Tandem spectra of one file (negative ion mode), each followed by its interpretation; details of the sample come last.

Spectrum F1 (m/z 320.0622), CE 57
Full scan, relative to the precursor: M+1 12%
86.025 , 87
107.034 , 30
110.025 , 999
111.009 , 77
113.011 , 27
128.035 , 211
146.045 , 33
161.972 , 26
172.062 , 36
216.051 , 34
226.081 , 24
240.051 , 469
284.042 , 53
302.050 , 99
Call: Likely formula C11H15NO10 ([M-H]-, ion C11H14NO10-). Class: Carboxylic acids and derivatives. It comes off at 545 s.
Peak formulas, by exact mass: 240.051 = C10H10NO6- (CH4O4 lost) | 128.035 = C5H6NO3- (C6H8O7 lost) | 111.009 = C5H3O3- | 110.025 = C5H4NO2- | 86.025 = C3H4NO2-
Possible structures for C11H15NO10 [M-H]- (probability): O=C(O)CCC(NC(=O)CC(O)(CC(=O)O)C(=O)O)C(=O)O, p=47% | O=C(O)CCC(NC(=O)C(O)(CC(=O)O)CC(=O)O)C(=O)O, p=30% | none of these, p=23%

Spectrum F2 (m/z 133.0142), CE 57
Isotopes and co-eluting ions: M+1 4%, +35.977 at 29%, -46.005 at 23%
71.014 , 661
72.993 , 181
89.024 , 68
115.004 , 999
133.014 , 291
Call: Composition C4H5O5-; not identified further. It comes off at 546 s.
Peak formulas, by exact mass: 133.014 = precursor | 115.004 = C4H3O4- (H2O lost) | 89.024 = C3H5O3- (CO2 lost) | 72.993 = C2HO3- (C2H4O2 lost) | 71.014 = C3H3O2- (CH2O3 lost)

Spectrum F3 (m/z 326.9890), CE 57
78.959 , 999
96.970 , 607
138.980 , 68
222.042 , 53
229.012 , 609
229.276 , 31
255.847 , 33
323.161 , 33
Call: Composition C5H13O12P2-; not identified further. It comes off at 558 s.
Peak formulas, by exact mass: 229.012 = C5H10O8P- (H3PO4 lost) | 138.980 = C2H4O5P- (C3H9O7P lost) | 96.970 = H2O4P- | 78.959 = O3P-

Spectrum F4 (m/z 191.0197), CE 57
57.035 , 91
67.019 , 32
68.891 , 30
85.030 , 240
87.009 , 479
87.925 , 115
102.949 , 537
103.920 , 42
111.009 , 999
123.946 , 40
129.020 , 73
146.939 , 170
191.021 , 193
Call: C6H8O7, seen as [M-H]-. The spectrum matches Citric acid, O=C(O)CC(O)(CC(=O)O)C(=O)O (MSI level 2). Stereochemistry is not determined. It comes off at 556 s.
Peak formulas, by exact mass: 191.021 = precursor | 129.020 = C5H5O4- (CH2O3 lost) | 111.009 = C5H3O3- (CH4O4 lost) | 87.009 = C3H3O3- (C3H4O4 lost) | 85.030 = C4H5O2- (C2H2O5 lost) | 57.035 = C3H5O- (C3H2O6 lost)

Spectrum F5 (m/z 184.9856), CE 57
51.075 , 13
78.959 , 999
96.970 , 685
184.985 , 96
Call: Likely formula C3H7O7P ([M-H]-, ion C3H6O7P-). It comes off at 557 s.
Peak formulas, by exact mass: 184.985 = precursor | 96.970 = H2O4P- (C3H4O3 lost) | 78.959 = O3P- (C3H6O4 lost)
Possible structures for C3H7O7P [M-H]- (probability): 3-phosphoglyceric acid, O=C(O)C(O)COP(=O)(O)O, p=21% | 2-phosphoglyceric acid, O=C(O)C(CO)OP(=O)(O)O, p=11% | none of these, p=68%

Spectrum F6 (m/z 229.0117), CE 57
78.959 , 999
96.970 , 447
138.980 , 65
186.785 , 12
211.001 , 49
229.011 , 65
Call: Composition C5H10O8P-; not identified further. It comes off at 557 s.
Peak formulas, by exact mass: 229.011 = precursor | 211.001 = C5H8O7P- (H2O lost) | 138.980 = C2H4O5P- (C3H6O3 lost) | 96.970 = H2O4P- (C5H8O4 lost) | 78.959 = O3P- (C5H10O5 lost)

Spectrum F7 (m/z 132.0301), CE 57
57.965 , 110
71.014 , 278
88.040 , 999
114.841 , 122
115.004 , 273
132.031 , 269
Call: C4H7NO4, seen as [M-H]-; assigned to Aspartic acid, NC(CC(=O)O)C(=O)O. Class: Carboxylic acids and derivatives. It comes off at 557 s.
Peak formulas, by exact mass: 132.031 = precursor | 115.004 = C4H3O4- (NH3 lost) | 88.040 = C3H6NO2- (CO2 lost) | 71.014 = C3H3O2- (CH3NO2 lost)
Possible structures for C4H7NO4 [M-H]- (probability): Aspartic acid, NC(CC(=O)O)C(=O)O, p=96% | none of these, p=4%

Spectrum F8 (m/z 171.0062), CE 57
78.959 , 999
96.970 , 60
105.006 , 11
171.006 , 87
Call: Likely formula C3H9O6P ([M-H]-, ion C3H8O6P-). It comes off at 546 s.
Peak formulas, by exact mass: 171.006 = precursor | 96.970 = H2O4P- (C3H6O2 lost) | 78.959 = O3P- (C3H8O3 lost)
Possible structures for C3H9O6P [M-H]- (probability): Glycerol 3-phosphate, O=P(O)(O)OCC(O)CO, p=38% | Glycerol 2-phosphate, O=P(O)(O)OC(CO)CO, p=15% | 1,1-dihydroxypropan-2-yl dihydrogen phosphate, CC(OP(=O)(O)O)C(O)O, p=9% | none of these, p=38%

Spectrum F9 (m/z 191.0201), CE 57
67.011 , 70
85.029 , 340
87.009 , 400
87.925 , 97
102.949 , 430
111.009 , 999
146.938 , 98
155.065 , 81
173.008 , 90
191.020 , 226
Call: [M-H]- of Citric acid (C6H8O7); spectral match. O=C(O)CC(O)(CC(=O)O)C(=O)O A positional isomer or stereoisomer could give the same spectrum. Compound class: Carboxylic acids and derivatives. It comes off at 552 s.
Peak formulas, by exact mass: 191.020 = precursor | 111.009 = C5H3O3- (CH4O4 lost) | 87.009 = C3H3O3- (C3H4O4 lost) | 85.029 = C4H5O2- (C2H2O5 lost)

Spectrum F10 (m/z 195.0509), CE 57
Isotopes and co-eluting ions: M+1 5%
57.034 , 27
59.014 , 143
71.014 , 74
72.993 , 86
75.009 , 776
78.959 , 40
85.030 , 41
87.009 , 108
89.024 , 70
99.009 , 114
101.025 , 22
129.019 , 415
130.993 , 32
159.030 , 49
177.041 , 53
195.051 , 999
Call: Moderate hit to Gluconic acid, O=C(O)C(O)C(O)C(O)C(O)CO; C6H12O7 as [M-H]-. The formula is firmer than the structure. Stereochemistry is not determined. It comes off at 544 s.
Peak formulas, by exact mass: 195.051 = precursor | 177.041 = C6H9O6- (H2O lost) | 159.030 = C6H7O5- (2 H2O lost) | 129.019 = C5H5O4- (CH6O3 lost) | 101.025 = C4H5O3- (C2H6O4 lost) | 99.009 = C4H3O3- (C2H8O4 lost) | 89.024 = C3H5O3- (C3H6O4 lost) | 87.009 = C3H3O3- (C3H8O4 lost) | 85.030 = C4H5O2- (C2H6O5 lost) | 75.009 = C2H3O3- (C4H8O4 lost) | 72.993 = C2HO3- (C4H10O4 lost) | 71.014 = C3H3O2- (C3H8O5 lost) | 59.014 = C2H3O2- (C4H8O5 lost) | 57.034 = C3H5O- (C3H6O6 lost)

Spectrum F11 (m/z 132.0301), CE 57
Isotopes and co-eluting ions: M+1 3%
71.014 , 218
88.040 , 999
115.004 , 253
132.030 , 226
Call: C4H7NO4, seen as [M-H]-; assigned to Aspartic acid, NC(CC(=O)O)C(=O)O. Class: Carboxylic acids and derivatives. It comes off at 548 s.
Peak formulas, by exact mass: 132.030 = precursor | 115.004 = C4H3O4- (NH3 lost) | 88.040 = C3H6NO2- (CO2 lost) | 71.014 = C3H3O2- (CH3NO2 lost)
Possible structures for C4H7NO4 [M-H]- (probability): Aspartic acid, NC(CC(=O)O)C(=O)O, p=97% | none of these, p=3%

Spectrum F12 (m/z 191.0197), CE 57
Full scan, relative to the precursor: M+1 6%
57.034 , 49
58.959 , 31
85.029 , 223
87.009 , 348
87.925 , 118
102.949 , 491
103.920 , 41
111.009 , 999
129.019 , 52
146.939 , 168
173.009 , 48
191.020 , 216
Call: [M-H]- of Citric acid (C6H8O7); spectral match. O=C(O)CC(O)(CC(=O)O)C(=O)O No standard was run, so an isomer is possible. It comes off at 561 s.
Peak formulas, by exact mass: 191.020 = precursor | 173.009 = C6H5O6- (H2O lost) | 129.019 = C5H5O4- (CH2O3 lost) | 111.009 = C5H3O3- (CH4O4 lost) | 87.009 = C3H3O3- (C3H4O4 lost) | 85.029 = C4H5O2- (C2H2O5 lost) | 57.034 = C3H5O- (C3H2O6 lost)

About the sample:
Sample origin: Homo sapiens; Rickettsia parkeri
Mass spectrometer: Thermo Q Exactive HF hybrid Orbitrap
Time: 4 days
Strain: A549
Treatment: Rickettsia parkeri infection
Material: A549 cells
Sample: genotype: Rickettsia parkeri & human
Dataset: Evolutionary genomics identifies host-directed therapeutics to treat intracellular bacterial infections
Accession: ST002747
